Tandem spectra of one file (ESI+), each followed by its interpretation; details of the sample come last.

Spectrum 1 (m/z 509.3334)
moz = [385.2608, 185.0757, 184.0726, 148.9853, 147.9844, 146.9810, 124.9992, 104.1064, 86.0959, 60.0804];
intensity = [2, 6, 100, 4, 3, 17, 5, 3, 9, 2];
ann = ["", "", "C5H15NO4P+", "", "", "", "C2H6O4P+", "", "C5H12N+", ""]
Call: Ion formula C24H50N2O7P+; adduct and structure open. Observed at 13.1 min.
Possible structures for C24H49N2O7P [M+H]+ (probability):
14% CCCCCCCCCCCCCCCC(=O)NC(COP(=O)([O-])OCC[N+](C)(C)C)C(=O)O
86% something else

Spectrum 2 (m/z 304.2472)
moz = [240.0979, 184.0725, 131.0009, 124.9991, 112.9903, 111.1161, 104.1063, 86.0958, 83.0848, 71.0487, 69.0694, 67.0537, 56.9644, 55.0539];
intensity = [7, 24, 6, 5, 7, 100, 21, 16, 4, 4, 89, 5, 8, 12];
ann = ["", "", "", "", "", "C8H15+", "", "", "C6H11+", "C4H7O+", "C5H9+", "C5H7+", "", "C4H7+"]
Call: Ion formula C16H34NO4+; adduct and structure open. Observed at 13.1 min.

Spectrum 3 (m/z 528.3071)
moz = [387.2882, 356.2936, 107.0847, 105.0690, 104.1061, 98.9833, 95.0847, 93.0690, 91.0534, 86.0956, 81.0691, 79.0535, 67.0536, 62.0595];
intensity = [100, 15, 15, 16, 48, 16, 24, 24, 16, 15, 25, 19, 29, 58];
ann = ["", "C24H38NO+", "C8H11+", "C8H9+", "C5H14NO+", "H4O4P+", "C7H11+", "C7H9+", "C7H7+", "C5H12N+", "C6H9+", "C6H7+", "C5H7+", "C2H8NO+"]
Call: Ion formula C27H47NO7P+; adduct and structure open. Observed at 13.2 min.

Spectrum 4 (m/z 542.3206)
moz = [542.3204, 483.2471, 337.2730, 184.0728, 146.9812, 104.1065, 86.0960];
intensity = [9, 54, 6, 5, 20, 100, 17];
ann = ["C26H50NNaO7P+ precursor", "", "", "", "C2H5NaO4P+", "C5H14NO+", "C5H12N+"]
Call: C26H50NNaO7P+; most likely C26H50NO7P as [M+Na]+. No structure assigned. Class: Glycerophospholipids. Observed at 13.2 min.

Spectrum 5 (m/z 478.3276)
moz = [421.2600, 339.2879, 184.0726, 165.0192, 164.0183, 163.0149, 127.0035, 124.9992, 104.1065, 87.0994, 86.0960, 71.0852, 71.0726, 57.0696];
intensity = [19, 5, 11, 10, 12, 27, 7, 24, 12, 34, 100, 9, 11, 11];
ann = ["", "C21H39O3+", "C5H15NO4P+", "", "", "C5H8O4P+", "", "C2H6O4P+", "C5H14NO+", "", "C5H12N+", "C5H11+", "", "C4H9+"]
Call: Ion formula C24H49NO6P+; adduct and structure open. Class: Glycerophospholipids. Observed at 13.3 min.

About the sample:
Species: Homo sapiens
MS platform: Orbitrap Fusion Lumos
Group: suite 1 material C
Extract: cold ethanol protein precipitation
Method: C18 HSS T3, positive mode
Material: plasma (NIST RM 8231 suite)
Title: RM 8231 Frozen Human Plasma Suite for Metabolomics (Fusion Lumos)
